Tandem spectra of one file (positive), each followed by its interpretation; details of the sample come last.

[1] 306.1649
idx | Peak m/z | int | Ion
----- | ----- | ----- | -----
1 | 86.0595 | 5 | C4H8NO+
2 | 106.0654 | 100 | C7H8N+
3 | 107.0677 | 5 | 
4 | 116.0524 | 5 | C5H10NS+
5 | 145.0438 | 17 | C5H9N2OS+
6 | 146.1131 | 4 | 
7 | 161.1325 | 5 | 
8 | 201.1065 | 28 | C9H17N2OS+
9 | 208.0532 | 11 | 
10 | 250.1046 | 4 | 
11 | 306.1634 | 5 | C16H24N3OS+ (precursor)
Call: C16H23N3OS, seen as [M+H]+. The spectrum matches buprofezin, CC(C)N1C(=O)N(c2ccccc2)CSC1=NC(C)(C)C (MSI level 2). tR 282 s.

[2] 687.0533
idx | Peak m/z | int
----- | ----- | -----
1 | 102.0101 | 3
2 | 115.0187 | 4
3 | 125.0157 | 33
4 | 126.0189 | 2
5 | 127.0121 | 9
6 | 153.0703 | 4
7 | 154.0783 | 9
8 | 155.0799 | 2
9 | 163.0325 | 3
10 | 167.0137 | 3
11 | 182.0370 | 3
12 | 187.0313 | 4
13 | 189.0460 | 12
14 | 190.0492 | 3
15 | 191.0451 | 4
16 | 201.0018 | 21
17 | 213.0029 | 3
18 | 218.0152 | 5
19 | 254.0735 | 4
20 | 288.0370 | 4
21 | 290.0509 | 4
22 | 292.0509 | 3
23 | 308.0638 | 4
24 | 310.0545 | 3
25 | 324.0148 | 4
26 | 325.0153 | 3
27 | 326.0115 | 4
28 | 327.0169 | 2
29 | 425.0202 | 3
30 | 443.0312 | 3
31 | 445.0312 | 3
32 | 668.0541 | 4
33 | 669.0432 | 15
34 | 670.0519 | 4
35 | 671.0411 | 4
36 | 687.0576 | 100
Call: Unassigned. tR 286 s.

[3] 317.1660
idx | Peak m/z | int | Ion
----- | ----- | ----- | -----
1 | 96.0448 | 8 | C5H6NO+
2 | 98.0610 | 6 | C5H8NO+
3 | 107.9869 | 3 | 
4 | 108.0118 | 21 | C2H6NO2S+
5 | 109.0751 | 3 | 
6 | 110.0947 | 3 | 
7 | 122.0727 | 3 | 
8 | 124.0887 | 3 | 
9 | 138.0639 | 9 | 
10 | 138.1008 | 4 | 
11 | 139.0733 | 3 | 
12 | 140.1051 | 26 | 
13 | 141.1159 | 3 | 
14 | 150.1030 | 22 | C8H12N3+
15 | 151.1072 | 3 | 
16 | 156.0539 | 3 | 
17 | 164.0525 | 3 | 
18 | 165.1006 | 8 | 
19 | 166.0984 | 62 | C8H12N3O+
20 | 167.1042 | 9 | 
21 | 179.1055 | 2 | 
22 | 180.1492 | 6 | C10H18N3+
23 | 182.1303 | 8 | 
24 | 192.1516 | 4 | 
25 | 193.1357 | 8 | 
26 | 194.1299 | 14 | C10H16N3O+
27 | 208.1442 | 22 | C11H18N3O+ (*Oc1nc(NCC)nc(C)c1CCCC)
28 | 209.1532 | 9 | C11H19N3O+•
29 | 210.1604 | 78 | C11H20N3O+ (*Oc1nc(NCC)nc(C)c1CCCC)
30 | 211.1628 | 9 | 
31 | 237.2047 | 11 | 
32 | 251.9132 | 3 | 
33 | 272.1078 | 23 | C11H18N3O3S+ loss of C2H7N
34 | 317.1652 | 100 | C13H25N4O3S+ (precursor)
Call: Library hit: Bupirimate; C13H24N4O3S; [M+H]+; N(CC)c1nc(C)c(CCCC)c(OS(=O)(=O)N(C)C)n1. (Organic nitrogen compounds > Organonitrogen compounds). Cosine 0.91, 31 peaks. tR 294 s.

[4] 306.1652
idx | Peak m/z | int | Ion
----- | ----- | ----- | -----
1 | 102.9969 | 3 | C2H3N2OS+
2 | 106.0650 | 100 | C7H8N+
3 | 107.0675 | 6 | 
4 | 116.0532 | 4 | C5H10NS+
5 | 131.0871 | 4 | 
6 | 145.0433 | 14 | C5H9N2OS+
7 | 161.1325 | 6 | 
8 | 201.1065 | 24 | C9H17N2OS+
9 | 208.0568 | 10 | 
10 | 250.1033 | 4 | 
11 | 306.1687 | 4 | 
Call: [M+H]+, C16H23N3OS, CC(C)(C)N=C1SCN(c2ccccc2)C(=O)N1C(C)C, buprofezin [level 2] Stereochemistry is not determined. tR 283 s.

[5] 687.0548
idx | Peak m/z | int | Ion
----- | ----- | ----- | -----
1 | 101.0051 | 3 | CH3F2O3+
2 | 102.0129 | 5 | 
3 | 115.0189 | 6 | 
4 | 125.0156 | 37 | 
5 | 126.0180 | 3 | 
6 | 127.0124 | 13 | C2H2F3N2O+
7 | 153.0694 | 7 | 
8 | 154.0780 | 14 | 
9 | 158.9787 | 3 | 
10 | 163.0302 | 2 | 
11 | 167.0130 | 3 | 
12 | 182.0387 | 4 | 
13 | 189.0461 | 14 | 
14 | 190.0499 | 3 | 
15 | 191.0437 | 5 | 
16 | 201.0019 | 19 | 
17 | 202.0040 | 3 | 
18 | 202.9987 | 4 | 
19 | 213.0020 | 3 | 
20 | 218.0147 | 7 | 
21 | 225.0116 | 3 | 
22 | 288.0377 | 3 | 
23 | 290.0485 | 4 | 
24 | 292.0484 | 3 | 
25 | 308.0645 | 6 | 
26 | 310.0591 | 4 | 
27 | 324.0144 | 4 | 
28 | 326.0135 | 6 | 
29 | 378.0066 | 3 | 
30 | 427.0175 | 4 | 
31 | 445.0262 | 4 | 
32 | 668.0522 | 3 | 
33 | 669.0439 | 17 | C22H12F3N8O14+ loss of H2O
34 | 670.0521 | 4 | C22H13F3N8O14+•
35 | 671.0430 | 3 | 
36 | 687.0558 | 100 | C22H14F3N8O15+ (precursor)
Call: Level 4: C22H13F3N8O15 | [M+H]+. tR 287 s.

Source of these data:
Acquired on: maXis
Method: LC-MS/MS, qTOF maXis II HD
Run type: standard
Material: pesticide standard mix 5
Title: Pesticide standards on the qTOF Maxis II HD in positive and negative ionisation mode. Collected for the EU project 3D-Plant2Cells
